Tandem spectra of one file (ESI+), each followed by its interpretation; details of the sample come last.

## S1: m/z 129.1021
84.044 <100> C4H6NO+ (loss of C2H7N);
84.081 <14> C5H10N+ (loss of CH3NO);
56.049 <8> C3H6N+ (loss of C3H7NO)
Identity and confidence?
Composition C6H13N2O+; not identified further. May be an in-source fragment. Eluted at 10.9 min. CE 50.

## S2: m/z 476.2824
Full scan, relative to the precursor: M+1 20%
86.096 <100> C5H12N+;
173.128 <84> C8H17N2O2+;
476.283 <69> C19H38N7O7+ precursor;
70.065 <67> C4H8N+;
175.120 <40> C6H15N4O2+;
74.060 <32> C3H8NO+;
259.141 <32> C10H19N4O4+;
116.071 <22> C5H10NO2+;
158.093 <19> C6H12N3O2+;
201.123 <17> C9H17N2O3+;
60.044 <17> C2H6NO+;
87.056 <14> C3H7N2O+;
128.107 <13> C7H14NO+;
115.087 <9> C5H11N2O+;
63.958 <9>
Identity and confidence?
Composition C19H38N7O7+; not identified further. Eluted at 10.9 min. CE 50.

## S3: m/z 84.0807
56.049 <100> C3H6N+ (loss of C2H4);
41.039 <28> C3H5+ (loss of C2H5N);
84.081 <8> C5H10N+ precursor
What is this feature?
Composition C5H10N+; not identified further. Eluted at 10.9 min. CE 50.

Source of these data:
Organism or sample type: Escherichia coli
Instrument: Thermo Orbitrap Exploris 240
This injection: time: 2 h; dose: 4x MIC; strain: clinical isolate; material: culture supernatant
Study: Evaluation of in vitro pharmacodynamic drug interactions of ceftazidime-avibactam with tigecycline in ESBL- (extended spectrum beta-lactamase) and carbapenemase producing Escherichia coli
